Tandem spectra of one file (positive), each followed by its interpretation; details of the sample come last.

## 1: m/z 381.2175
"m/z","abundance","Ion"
"74.097","45","C4H12N+"
"75.100","51",""
"86.061","55","C4H8NO+"
"93.070","259","C7H9+"
"122.097","186","C8H12N+"
"132.082","69","C9H10N+"
"144.081","1000","C10H10N+"
"159.112","46","C7H15N2O2+"
"165.091","103","C10H13O2+"
"168.081","118","C12H10N+"
"248.144","53","C18H18N+"
"258.073","43",""
"308.164","91","C20H22NO2+"
"329.140","49",""
"335.174","64",""
"381.218","176","C23H29N2O3+ precursor"
ID: Ion C23H29N2O3+, likely [M+H]+ of C23H28N2O3; structure open. (p = 0.95). Elutes at 4.7 min.

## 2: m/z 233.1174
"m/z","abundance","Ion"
"67.055","23",""
"81.070","45",""
"91.055","21","C7H7+"
"93.070","40","C7H9+"
"105.070","56","C8H9+"
"107.050","30",""
"117.070","105","C9H9+"
"119.086","44","C9H11+"
"129.070","111","C10H9+"
"131.086","158","C10H11+"
"143.086","44","C11H11+"
"144.094","50",""
"145.065","39","C10H9O+"
"145.101","57","C11H13+"
"157.102","36","C12H13+"
"159.117","472","C12H15+"
"169.102","63","C13H13+"
"171.117","38",""
"173.060","37",""
"187.112","1000","C13H15O+"
"191.070","30",""
"194.942","27",""
"205.123","24","C13H17O2+"
"209.959","22",""
"212.950","32",""
"215.107","107","C14H15O2+"
"233.118","254","C14H17O3+ precursor"
ID: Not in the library, but it fragments like Arglabin (C=C1C(=O)OC2C1CCC1(C)OC13CC=C(C)C23) offset by -14.0157 = -CH2. So [M+H]+ of C14H16O3. Suggests one CH2 fewer (demethylated form or lower homolog). The formula is firmer than the structure. Elutes at 6.5 min.

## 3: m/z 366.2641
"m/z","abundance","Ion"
"57.071","100","C4H9+"
"69.034","114","C4H5O+"
"74.097","1000","C4H12N+"
"213.751","47",""
"228.040","66",""
"298.083","65",""
"303.343","121",""
ID: Ion formula C21H36NO4+; adduct and structure open. (p = 0.99). Elutes at 7.1 min.

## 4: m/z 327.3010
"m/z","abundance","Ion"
"57.071","106","C4H9+"
"58.045","35",""
"74.097","1000","C4H12N+"
"89.060","101",""
"98.985","47",""
"264.257","44",""
ID: Ion formula C19H39N2O2+; adduct and structure open. (p = 0.99). Elutes at 8.7 min.
Structure candidates for C19H38N2O2 [M+H]+, most likely first: N,N,N',N'-tetraethylundecanediamide, CCN(CC)C(=O)CCCCCCCCCC(=O)N(CC)CC (16%) | none of these (84%)

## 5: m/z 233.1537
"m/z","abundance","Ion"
"69.070","61","C5H9+"
"90.949","52",""
"95.086","77","C7H11+"
"104.915","79",""
"105.070","102","C8H9+"
"107.086","65","C8H11+"
"109.101","75","C8H13+"
"114.991","60",""
"119.086","249","C9H11+"
"145.065","119","C10H9O+"
"145.101","91","C11H13+"
"149.060","142","C9H9O2+"
"149.095","101","C10H13O+"
"151.075","1000","C9H11O2+"
"159.081","231","C11H11O+"
"163.076","398","C10H11O2+"
"173.133","86","C13H17+"
"177.091","154","C11H13O2+"
"187.148","61","C14H19+"
"191.143","161","C13H19O+"
"215.143","239","C15H19O+"
"233.153","464","C15H21O2+ precursor"
ID: Ion formula C15H21O2+; adduct and structure open. (p = 1.00). Elutes at 9.2 min.

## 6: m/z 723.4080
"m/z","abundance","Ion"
"64.910","39",""
"101.959","44",""
"188.149","42",""
"218.095","187","C13H14O3+•"
"303.341","61",""
"691.383","1000","C36H60KO10+"
"723.405","140","C37H64KO11+ precursor"
ID: Ion C37H64KO11+, likely [M+K]+ of C37H64O11; structure open. Class: Fatty Acyls. Another ion of the same compound would help confirm this. (p = 0.93). Elutes at 10.9 min.

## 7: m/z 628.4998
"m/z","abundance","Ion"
"57.071","194","C4H9+"
"69.071","23",""
"71.086","181","C5H11+"
"73.029","34",""
"73.066","64","C4H9O+"
"74.097","38",""
"85.102","130","C6H13+"
"87.045","56","C4H7O2+"
"89.060","1000","C4H9O2+"
"99.118","22",""
"107.070","23",""
"117.092","30",""
"130.087","31",""
"131.071","23",""
"133.086","407","C6H13O3+"
"177.112","92","C8H17O4+"
"216.934","122",""
"303.319","31",""
ID: Ion C32H70NO10+, likely [M+NH4]+ of C32H66O10; structure open. (p = 0.96). Elutes at 10.9 min.
Structure candidates for C32H66O10 [M+NH4]+, most likely first: CCCCCCCCCCCCCCOCCOCCOCCOCCOCCOCCOCCOCCOCCO (50%) | none of these (50%)

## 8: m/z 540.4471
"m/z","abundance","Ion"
"57.071","205","C4H9+"
"69.071","24",""
"71.086","252","C5H11+"
"73.065","55","C4H9O+"
"74.097","47",""
"83.086","21",""
"85.102","151","C6H13+"
"87.045","34",""
"89.060","1000",""
"97.102","31",""
"99.117","22",""
"117.091","29",""
"130.087","21",""
"133.086","411",""
"177.112","83",""
"327.202","33",""
ID: Ion C28H62NO8+, likely [M+NH4]+ of C28H58O8; structure open. (p = 0.98). Elutes at 10.9 min.
Structure candidates for C28H58O8 [M+NH4]+, most likely first: CCCCCCCCCCCCCCOCCOCCOCCOCCOCCOCCOCCO (48%) | none of these (52%)

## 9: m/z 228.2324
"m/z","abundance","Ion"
"55.055","60","C4H7+"
"57.070","35","C4H9+"
"67.055","108","C5H7+"
"69.070","80","C5H9+"
"81.070","136","C6H9+"
"83.086","88","C6H11+"
"95.086","216","C7H11+"
"97.102","55","C7H13+"
"109.102","117","C8H13+"
"111.091","36",""
"119.086","34",""
"125.945","29",""
"175.148","65",""
"193.159","43",""
"228.232","1000","C14H30NO+ precursor"
ID: Ion formula C14H30NO+; adduct and structure open. (p = 1.00). Elutes at 14.4 min.

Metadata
Instrument: Q Exactive HF
Study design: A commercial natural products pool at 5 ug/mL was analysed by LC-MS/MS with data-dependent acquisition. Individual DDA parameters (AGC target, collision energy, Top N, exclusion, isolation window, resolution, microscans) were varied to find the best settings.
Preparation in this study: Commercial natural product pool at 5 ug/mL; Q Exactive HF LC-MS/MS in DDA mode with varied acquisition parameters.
Material: commercial natural products pool
Method: DDA, isolation window setting 1
Dose: 5 ug/mL
Dataset: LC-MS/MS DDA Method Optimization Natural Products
